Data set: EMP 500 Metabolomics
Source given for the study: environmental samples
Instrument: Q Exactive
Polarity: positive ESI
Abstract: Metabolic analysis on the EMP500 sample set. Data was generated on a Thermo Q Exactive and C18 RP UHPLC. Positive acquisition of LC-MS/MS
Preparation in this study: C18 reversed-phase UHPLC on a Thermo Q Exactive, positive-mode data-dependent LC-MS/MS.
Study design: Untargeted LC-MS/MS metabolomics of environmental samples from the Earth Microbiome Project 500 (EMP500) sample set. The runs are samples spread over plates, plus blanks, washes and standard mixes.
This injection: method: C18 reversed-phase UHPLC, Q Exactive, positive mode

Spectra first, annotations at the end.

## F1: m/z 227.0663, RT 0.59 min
strong (>30%): 181.0607 [C8H9N2O3+ (CH2O2 lost)]
medium (5-30%): 70.0654 112.0756 116.0705 117.0446 [C7H5N2+] 168.0291 [C7H6NO4+ (C2H5NO lost)] 210.0398 [C9H8NO5+ (NH3 lost)]
weak (<5%): 84.0808 95.0490 136.0393 [C7H6NO2+ (C2H5NO3 lost)] 148.0392 [C8H6NO2+ (CH5NO3 lost)] 164.0341 [C8H6NO3+ (CH5NO2 lost)] 182.0651 227.0664 [C9H11N2O5+ precursor]
## F2: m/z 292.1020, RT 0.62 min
strong (>30%): 84.0445 [C4H6NO+] 85.0284 [C4H5O2+] 123.0916 130.0499 [C5H8NO3+] 168.0655 [C8H10NO3+] 196.0604 [C9H10NO4+ (C2H8O4 lost)] 214.0710 [C9H12NO5+ (C2H6O3 lost)] 242.0658 [C10H12NO6+ (CH6O2 lost)]
medium (5-30%): 70.0654 [C4H8N+] 84.0808 [C5H10N+] 86.0964 [C5H12N+] 102.0549 [C4H8NO2+] 113.0233 [C5H5O3+] 117.0545 [C5H9O3+] 128.1069 [C7H14NO+] 130.0975 130.1227 [C7H16NO+] 141.1022 148.0604 [C5H10NO4+] 159.0917 176.0817 205.1085 216.1709 219.1241 220.1273 260.0762 [C10H14NO7+ (CH4O lost)] 274.0917 [C11H16NO7+ (H2O lost)] 275.1017
## F3: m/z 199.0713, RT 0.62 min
strong (>30%): 69.0450 [C3H5N2+] 70.0654 [C4H8N+] 97.0397 [C4H5N2O+] 110.0577 111.0553 [C5H7N2O+ (C3H4O3 lost)] 139.0502 [C6H7N2O2+ (C2H4O2 lost)] 154.0863 157.0609 [C6H9N2O3+ (C2H2O lost)]
medium (5-30%): 60.0448 [C2H6NO+] 69.0701 [C5H9+] 74.0967 84.0445 [C4H6NO+] 84.0809 [C5H10N+] 93.0448 [C5H5N2+] 96.0444 [C5H6NO+] 98.0235 [C4H4NO2+] 112.0393 [C5H6NO2+ (C3H5NO2 lost)] 116.0706 [C5H10NO2+ (C3HNO2 lost)] 121.0397 [C6H5N2O+ (C2H6O3 lost)] 124.0733 128.9507 140.0343 [C6H6NO3+ (C2H5NO lost)] 140.0577 163.0503 [C8H7N2O2+ (2 H2O lost)] 164.0583 168.0404 169.1074 181.0613 [C8H9N2O3+ (H2O lost)]
## F4: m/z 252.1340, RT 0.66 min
strong (>30%): 110.0713 [C5H8N3+] 156.0769 [C6H10N3O2+ (C6H8O lost)]
medium (5-30%): 69.0702 [C5H9+] 86.0965 [C5H12N+] 95.0604 [C5H7N2+] 117.0480 159.0699 189.1153 206.1288 [C11H16N3O+ (CH2O2 lost)] 252.1343 [C12H18N3O3+ precursor]
weak (<5%): 83.0604 91.0309 136.0616 205.1103 234.1250
## F5: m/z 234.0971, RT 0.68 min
strong (>30%): 156.0655 [C7H10NO3+ (C2H6O3 lost)]
medium (5-30%): 72.0810 [C4H10N+] 74.0603 [C3H8NO+] 85.0284 [C4H5O2+] 86.0965 [C5H12N+] 87.0997 88.0393 [C3H6NO2+] 116.0342 [C4H6NO3+] 120.0655 [C4H10NO3+] 134.0447 [C4H8NO4+] 152.0707 [C8H10NO2+ (CH6O4 lost)] 170.0811 [C8H12NO3+ (CH2O2 + H2O lost)] 184.0604 [C8H10NO4+ (CH6O2 lost)] 202.0709 [C8H12NO5+ (CH4O lost)] 216.0869 [C9H14NO5+ (H2O lost)]
weak (<5%): 69.0702 [C5H9+] 70.0654 74.0238 102.0549 [C4H8NO2+] 113.9636 132.1018 [C6H14NO2+] 157.0689 216.1223
## F6: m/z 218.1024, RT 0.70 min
strong (>30%): 70.0654 [C4H8N+] 130.0862 [C6H12NO2+ (C3H4O3 lost)] 158.0812 [C7H12NO3+ (C2H4O2 lost)]
medium (5-30%): 59.0496 [C3H7O+] 60.0448 [C2H6NO+] 72.0811 [C4H10N+] 74.0603 [C3H8NO+] 84.0808 [C5H10N+] 86.0964 [C5H12N+] 87.0441 [C4H7O2+] 90.0548 [C3H8NO2+] 98.0601 [C5H8NO+] 101.0597 [C5H9O2+] 101.1073 116.0706 [C5H10NO2+] 128.1069 [C7H14NO+ (C2H2O4 lost)] 144.0653 [C6H10NO3+ (C3H6O2 lost)] 154.0863 [C8H12NO2+ (CH2O2 + H2O lost)] 156.1019 [C8H14NO2+ (CH2O3 lost)] 172.1330 172.9426 186.0761 [C8H12NO4+ (CH4O lost)] 190.9533 200.0913 [C9H14NO4+ (H2O lost)] 218.1026 [C9H16NO5+ precursor]
weak (<5%): 85.0648 [C5H9O+] 102.0554 [C4H8NO2+] 195.9592
## F7: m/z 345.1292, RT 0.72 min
strong (>30%): 84.0445 [C4H6NO+] 102.0550 [C4H8NO2+] 116.0706 [C5H10NO2+] 130.0499 [C5H8NO3+] 148.0604 [C5H10NO4+] 170.0812 [C8H12NO3+] 198.0761 [C9H12NO4+]
medium (5-30%): 69.0337 [C4H5O+] 70.0654 [C4H8N+] 72.0810 [C4H10N+] 86.0965 [C5H12N+] 89.0598 [C4H9O2+] 133.0859 [C6H13O3+] 231.0977 [C9H15N2O5+]
weak (<5%): 84.0809 104.0528 117.0740 118.0862 129.1022 152.0706 183.1129 [C9H15N2O2+] 213.1236 232.1002
## F8: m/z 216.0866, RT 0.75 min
strong (>30%): 55.0547 [C4H7+] 83.0492 [C5H7O+] 88.0393 [C3H6NO2+] 134.0447 [C4H8NO4+ (C5H6O lost)] 152.0706 [C8H10NO2+ (CH2O2 + H2O lost)] 156.0655 [C7H10NO3+ (C2H4O2 lost)]
medium (5-30%): 69.0701 [C5H9+] 70.0654 [C4H8N+] 72.0810 [C4H10N+] 74.0239 [C2H4NO2+] 74.0602 [C3H8NO+] 84.0808 [C5H10N+] 85.0285 [C4H5O2+] 86.0965 [C5H12N+] 87.0551 100.0756 [C5H10NO+] 102.0550 [C4H8NO2+] 110.0600 [C6H8NO+] 114.0552 [C5H8NO2+] 114.0912 [C6H12NO+] 116.0342 [C4H6NO3+] 116.0705 [C5H10NO2+] 124.0758 [C7H10NO+ (C2H4O4 lost)] 128.0707 [C6H10NO2+ (C3H4O3 lost)] 128.1068 [C7H14NO+ (C2O4 lost)] 142.0865 [C7H12NO2+ (C2H2O3 lost)] 170.0814 [C8H12NO3+ (CH2O2 lost)] 198.0759 [C9H12NO4+ (H2O lost)]
## F9: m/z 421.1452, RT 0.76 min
strong (>30%): 84.0445 [C4H6NO+] 102.0549 [C4H8NO2+] 130.0499 [C5H8NO3+] 148.0604 [C5H10NO4+] 168.0655 [C8H10NO3+] 196.0604 [C9H10NO4+] 214.0710 [C9H12NO5+] 242.0658 [C10H12NO6+] 246.0970 [C10H16NO6+]
medium (5-30%): 72.0810 [C4H10N+] 85.0284 [C4H5O2+] 117.0546 [C5H9O3+] 127.0390 [C6H7O3+] 144.0655 [C6H10NO3+] 162.0761 [C6H12NO4+] 228.0867 [C10H14NO5+] 241.0819 [C10H13N2O5+] 256.0812 [C11H14NO6+] 259.0920 [C10H15N2O6+] 274.0917 [C11H16NO7+] 307.0919 [C14H15N2O6+] 353.0981 [C15H17N2O8+ (CH8O3 lost)]
weak (<5%): 56.0498 70.0654 95.0127 178.0496 195.0762 403.1350
## F10: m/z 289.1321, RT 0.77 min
strong (>30%): 115.0212 [C5H7OS+] 289.1324 [C11H21N4O3S+ precursor]
medium (5-30%): 70.0654 [C4H8N+] 72.0811 [C4H10N+] 74.0602 [C3H8NO+] 84.0808 [C5H10N+] 86.0601 [C4H8NO+] 86.0964 [C5H12N+] 87.0263 [C4H7S+] 112.0870 [C5H10N3+] 113.0708 [C5H9N2O+] 115.0865 [C5H11N2O+] 116.0705 [C5H10NO2+] 129.1021 [C6H13N2O+] 131.0815 [C5H11N2O2+] 132.1019 [C6H14NO2+] 158.0925 [C6H12N3O2+] 159.0764 [C6H11N2O3+] 175.1192 [C6H15N4O2+] 229.1006 [C10H17N2O2S+ (CH4N2O lost)] 230.0845 [C10H16NO3S+ (CH5N3 lost)] 272.1059 [C11H18N3O3S+ (NH3 lost)]
weak (<5%): 84.0444 [C4H6NO+] 102.0554 [C4H8NO2+] 114.1026 [C5H12N3+] 186.0948 [C9H16NOS+] 242.1359 271.1226 [C11H19N4O2S+ (H2O lost)]
## F11: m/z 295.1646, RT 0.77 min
strong (>30%): 84.0809 [C5H10N+] 120.0808 [C8H10N+] 129.1022 [C6H13N2O+] 130.0863 [C6H12NO2+] 148.0968 [C6H14NO3+] 295.1641 [C15H23N2O4+ precursor]
medium (5-30%): 70.0653 [C4H8N+] 72.0810 [C4H10N+] 84.0445 [C4H6NO+] 85.0648 [C5H9O+] 86.0963 [C5H12N+] 102.0912 [C5H12NO+] 103.0541 [C8H7+] 120.0578 121.0647 [C8H9O+] 122.0712 147.1128 [C6H15N2O2+] 166.0628 277.1540 [C15H21N2O3+ (H2O lost)]
weak (<5%): 112.0755 121.0839 130.0495 131.0493 231.0888 259.1432 277.0933
## F12: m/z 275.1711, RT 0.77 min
strong (>30%): 70.0654 [C4H8N+] 72.0810 [C4H10N+] 129.1022 [C6H13N2O+] 176.1030 [C6H14N3O3+ (C5H9NO lost)] 275.1708 [C11H23N4O4+ precursor]
medium (5-30%): 71.0493 [C4H7O+] 83.0493 [C5H7O+] 84.0446 [C4H6NO+] 84.0807 [C5H10N+] 86.0965 [C5H12N+] 98.0601 [C5H8NO+] 102.0550 [C4H8NO2+] 116.0705 [C5H10NO2+] 118.0863 [C5H12NO2+] 130.0497 [C5H8NO3+] 130.0973 [C5H12N3O+] 130.1058 130.1224 [C7H16NO+] 132.1017 [C6H14NO2+] 144.0655 [C6H10NO3+] 157.0971 [C7H13N2O2+] 161.0926 [C6H13N2O3+] 168.0659 [C8H10NO3+] 170.1173 [C9H16NO2+] 195.1128 [C10H15N2O2+ (CH8N2O2 lost)] 215.1395 [C10H19N2O3+ (CH4N2O lost)] 216.1234 [C10H18NO4+ (CH5N3 lost)]
weak (<5%): 196.0606
## F13: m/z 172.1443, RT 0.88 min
strong (>30%): 84.0808 [C5H10N+ (C3H8N2O lost)] 101.1073 [C5H13N2+ (C3H5NO lost)]
medium (5-30%): 55.0547 [C4H7+] 70.0654 [C4H8N+] 72.0810 [C4H10N+]
weak (<5%): 56.0499 [C3H6N+] 85.0841
## F14: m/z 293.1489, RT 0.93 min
strong (>30%): 112.0757 [C6H10NO+] 147.0440 [C9H7O2+]
medium (5-30%): 67.0545 [C5H7+] 69.0702 [C5H9+] 70.0654 [C4H8N+] 72.0810 [C4H10N+] 83.0605 [C4H7N2+] 84.0444 [C4H6NO+] 84.0808 [C5H10N+] 86.0965 [C5H12N+] 94.0652 [C6H8N+] 95.0492 [C6H7O+] 100.0757 [C5H10NO+] 120.0807 [C8H10N+] 130.0863 [C6H12NO2+] 136.0757 [C8H10NO+] 166.0863 [C9H12NO2+] 231.1129 [C13H15N2O2+ (C2H6O2 lost)] 276.1345 277.1180 [C14H17N2O4+ (CH4 lost)] 293.1507 [C15H21N2O4+ precursor]
weak (<5%): 88.0398 116.0708 129.1026 [C6H13N2O+] 147.1136 [C6H15N2O2+] 165.0554 [C9H9O3+] 180.0699 221.0931 [C11H13N2O3+ (C4H8O lost)]
## F15: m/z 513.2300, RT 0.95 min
strong (>30%): 110.0713 [C5H8N3+] 267.1084
medium (5-30%): 239.1140 [C10H15N4O3+] 380.1931 513.2296 [C21H33N6O9+ precursor]
weak (<5%): 86.0964 116.0705 223.1549
## F16: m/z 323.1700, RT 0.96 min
strong (>30%): 70.0654 [C4H8N+] 158.0924 [C6H12N3O2+] 323.1713 [C15H23N4O4+ precursor]
medium (5-30%): 60.0560 72.0810 [C4H10N+] 84.0809 [C5H10N+] 86.0964 [C5H12N+] 102.0548 [C4H8NO2+] 112.0869 [C5H10N3+] 113.0707 [C5H9N2O+] 115.0866 [C5H11N2O+] 116.0706 [C5H10NO2+] 120.0659 [C4H10NO3+] 120.0808 [C8H10N+] 121.0648 [C8H9O+] 175.1189 [C6H15N4O2+] 180.0517 245.1272 [C14H17N2O2+ (CH6N2O2 lost)] 264.1219 288.1333 [C15H18N3O3+ (H2O + NH3 lost)] 293.1612 [C14H21N4O3+ (CH2O lost)]
weak (<5%): 72.0446 [C3H6NO+] 74.0603 [C3H8NO+] 84.0445 [C4H6NO+] 129.1023 [C6H13N2O+] 207.1132 [C11H15N2O2+] 214.1078 [C10H16NO4+] 306.1441 [C15H20N3O4+ (NH3 lost)]
## F17: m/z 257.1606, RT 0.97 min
strong (>30%): 72.0810 [C4H10N+] 81.0337 [C5H5O+] 89.0598 152.1071 [C9H14NO+] 158.0926 [C6H12N3O2+ (C5H9NO lost)] 198.1125 [C10H16NO3+ (CH5N3 lost)] 257.1609 [C11H21N4O3+ precursor]
medium (5-30%): 60.0561 70.0654 [C4H8N+] 84.0809 [C5H10N+] 98.0601 [C5H8NO+] 116.0706 [C5H10NO2+] 133.0859 140.0819 [C6H10N3O+] 180.1020 [C10H14NO2+ (CH7N3O lost)] 194.1291 [C10H16N3O+ (CH5NO2 lost)] 239.1493 [C11H19N4O2+ (H2O lost)]
weak (<5%): 53.0391 [C4H5+] 55.0547 [C4H7+] 84.0443 [C4H6NO+] 86.0967 [C5H12N+] 140.1072 [C8H14NO+] 187.1442 [C9H19N2O2+ (C2H2N2O lost)] 197.1280 [C10H17N2O2+ (CH4N2O lost)] 199.1157 222.1242 [C11H16N3O2+ (H2O + NH3 lost)] 240.1310 240.1552
## F18: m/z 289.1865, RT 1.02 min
strong (>30%): 175.1190 [C6H15N4O2+] 289.1866 [C12H25N4O4+ precursor]
medium (5-30%): 60.0561 70.0654 [C4H8N+] 72.0810 [C4H10N+] 86.0965 112.0870 [C5H10N3+] 115.0866 [C5H11N2O+] 116.0706 [C5H10NO2+] 158.0925 [C6H12N3O2+] 230.1387 [C11H20NO4+ (CH5N3 lost)]
weak (<5%): 74.0603 81.0337 84.0809 98.0600 [C5H8NO+] 104.0529 113.0710 [C5H9N2O+] 116.1074 [C6H14NO+] 129.1024 130.0974 [C5H12N3O+] 132.1018 [C6H14NO2+] 140.0816 155.1178 159.0768 [C6H11N2O3+] 186.1488 [C10H20NO2+] 229.1550 [C11H21N2O3+ (CH4N2O lost)] 230.0855 272.1603 [C12H22N3O4+ (NH3 lost)]
## F19: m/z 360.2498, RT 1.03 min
strong (>30%): 86.0965 [C5H12N+]
medium (5-30%): 70.0654 [C4H8N+] 72.0811 [C4H10N+] 116.0705 [C5H10NO2+] 148.0968 [C6H14NO3+] 158.0926 [C6H12N3O2+] 158.1176 [C8H16NO2+] 175.1191 185.1649 [C10H21N2O+] 199.1805 [C11H23N2O+] 213.1598 [C11H21N2O2+] 227.1755 [C12H23N2O2+]
weak (<5%): 84.0809 102.0914 112.0870 247.1282 [C10H19N2O5+] 289.1870
## F20: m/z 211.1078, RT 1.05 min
strong (>30%): 68.0499 [C4H6N+] 70.0655 [C4H8N+] 116.0706 [C5H10NO2+ (C5H5NO lost)] 165.1024 [C9H13N2O+ (CH2O2 lost)] 211.1080 [C10H15N2O3+ precursor]
medium (5-30%): 56.9653 83.0493 [C5H7O+] 84.0445 [C4H6NO+] 84.0808 [C5H10N+] 86.0964 [C5H12N+] 87.0441 [C4H7O2+] 113.9637 114.0549 [C5H8NO2+ (C5H7NO lost)] 120.0810 [C8H10N+ (C2H5NO3 lost)] 149.0599 [C9H9O2+ (CH6N2O lost)] 166.0863 [C9H12NO2+ (CH3NO lost)]
weak (<5%): 55.0548 73.0286 84.9597 98.0600 102.0552 105.0334 133.1013 137.1075 [C8H13N2+ (C2H2O3 lost)] 164.1077 184.0970 [C9H14NO3+ (HCN lost)]
## F21: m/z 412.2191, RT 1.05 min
strong (>30%): 110.0713 [C5H8N3+] 213.0983 [C8H13N4O3+]
medium (5-30%): 72.0811 [C4H10N+] 138.0662 [C6H8N3O+] 154.1226 [C9H16NO+] 156.0768 [C6H10N3O2+] 172.1332 [C9H18NO2+] 195.0878 [C8H11N4O2+] 227.1139 [C9H15N4O3+] 337.1869 [C16H25N4O4+ (C2H5NO2 lost)] 412.2194 [C18H30N5O6+ precursor]
weak (<5%): 86.0965 158.1176 [C8H16NO2+]
## F22: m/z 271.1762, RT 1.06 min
strong (>30%): 111.0553 [C5H7N2O+] 271.1762 [C12H23N4O3+ precursor]
medium (5-30%): 69.0702 [C5H9+] 70.0655 [C4H8N+] 86.0965 [C5H12N+] 97.0649 [C6H9O+] 112.0587 112.0869 [C5H10N3+] 114.0914 [C6H12NO+] 115.0867 [C5H11N2O+] 116.0706 [C5H10NO2+] 139.0503 [C6H7N2O2+] 157.0609 [C6H9N2O3+] 158.0925 [C6H12N3O2+] 175.1191 [C6H15N4O2+ (C6H8O lost)] 184.0718 [C7H10N3O3+ (C5H13N lost)] 211.1442 [C11H19N2O2+ (CH4N2O lost)] 212.1282 [C11H18NO3+ (CH5N3 lost)] 254.1498 [C12H20N3O3+ (NH3 lost)]
weak (<5%): 60.0561 72.0810 [C4H10N+] 113.0711 [C5H9N2O+] 114.1026 [C5H12N3+] 130.0975 [C5H12N3O+] 140.0545 168.1386 [C10H18NO+] 224.1400 [C11H18N3O2+ (CH5NO lost)] 253.1662 [C12H21N4O2+ (H2O lost)]

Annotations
F1 (227.0663): Formula C9H10N2O5, ion [M+H]+. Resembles 3-nitro-l-tyrosine (NC(Cc1ccc(O)c([N+](=O)[O-])c1)C(=O)O) but not peak for peak; possibly an isomer. (Carboxylic acids and derivatives)
F2 (292.1020): Composition C11H18NO8+; not identified further. Likely class: Carboxylic acids and derivatives.
F3 (199.0713): Composition C8H11N2O4+; not identified further.
F4 (252.1340): Likely formula C12H17N3O3 ([M+H]+, ion C12H18N3O3+). Likely class: Carboxylic acids and derivatives.
Chance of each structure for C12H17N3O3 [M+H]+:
- CCCC=CC(=O)NC(Cc1cnc[nH]1)C(=O)O (in silico) 17%
- not listed 83%
F5 (234.0971): Likely formula C9H15NO6 ([M+H]+, ion C9H16NO6+).
F6 (218.1024): Likely formula C9H15NO5 ([M+H]+, ion C9H16NO5+).
F7 (345.1292): Likely formula C14H20N2O8 ([M+H]+, ion C14H21N2O8+). Likely class: Carboxylic acids and derivatives.
F8 (216.0866): Likely formula C9H13NO5 ([M+H]+, ion C9H14NO5+). Likely class: Carboxylic acids and derivatives.
F9 (421.1452): Likely formula C16H24N2O11 ([M+H]+, ion C16H25N2O11+).
F10 (289.1321): Likely formula C11H20N4O3S ([M+H]+, ion C11H21N4O3S+). Likely class: Carboxylic acids and derivatives.
Chance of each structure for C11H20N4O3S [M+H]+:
- CSCC=CC(=O)NC(CCCNC(=N)N)C(=O)O (in silico) 15%
- not listed 85%
F11 (295.1646): Likely formula C15H22N2O4 ([M+H]+, ion C15H23N2O4+). Likely class: Carboxylic acids and derivatives.
F12 (275.1711): Likely formula C11H22N4O4 ([M+H]+, ion C11H23N4O4+). Likely class: Carboxylic acids and derivatives.
F13 (172.1443): Likely formula C8H17N3O ([M+H]+, ion C8H18N3O+). Likely class: Carboxylic acids and derivatives.
F14 (293.1489): Likely formula C15H20N2O4 ([M+H]+, ion C15H21N2O4+).
F15 (513.2300): Likely formula C21H32N6O9 ([M+H]+, ion C21H33N6O9+). Likely class: Polypeptides.
Chance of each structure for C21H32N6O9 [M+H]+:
- CCC(C)C(NC(=O)C(CCC(=O)O)NC(=O)C(N)Cc1cnc[nH]1)C(=O)NC(CC(=O)O)C(=O)O (in silico) 11%
- CC(C)CC(NC(=O)C(CCC(=O)O)NC(=O)C(N)Cc1cnc[nH]1)C(=O)NC(CC(=O)O)C(=O)O (in silico) 4%
- not listed 85%
F16 (323.1700): Likely formula C15H22N4O4 ([M+H]+, ion C15H23N4O4+). Likely class: Carboxylic acids and derivatives.
F17 (257.1606): Likely formula C11H20N4O3 ([M+H]+, ion C11H21N4O3+). Likely class: Carboxylic acids and derivatives.
F18 (289.1865): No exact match. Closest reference: C4:0 N-Acyl Arginine, CCCC(=O)NC(CCCN=C(N)N)C(=O)O ([M+H]+ 245.1608), shifted by +44.0262 (+C2H4O). 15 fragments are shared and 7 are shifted. Formula C12H24N4O4, [M+H]+. Treat the relationship as a lead only.
F19 (360.2498): Likely formula C17H33N3O5 ([M+H]+, ion C17H34N3O5+).
F20 (211.1078): Likely formula C10H14N2O3 ([M+H]+, ion C10H15N2O3+). Likely class: Carboxylic acids and derivatives.
Chance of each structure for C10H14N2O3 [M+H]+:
- O=C(O)C1CCCN1C(=O)C1CC=CN1 (in silico) 17%
- not listed 83%
F21 (412.2191): Likely formula C18H29N5O6 ([M+H]+, ion C18H30N5O6+). Likely class: Polypeptides.
Chance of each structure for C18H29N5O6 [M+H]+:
- CCC(O)CC(=O)NC(C(=O)NC(Cc1cnc[nH]1)C(=O)NCC(=O)O)C(C)C (in silico) 15%
- not listed 85%
F22 (271.1762): Likely formula C12H22N4O3 ([M+H]+, ion C12H23N4O3+). Likely class: Carboxylic acids and derivatives.
Chance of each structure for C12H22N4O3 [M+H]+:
- CCCC=CC(=O)NC(CCCNC(=N)N)C(=O)O (in silico) 11%
- not listed 89%
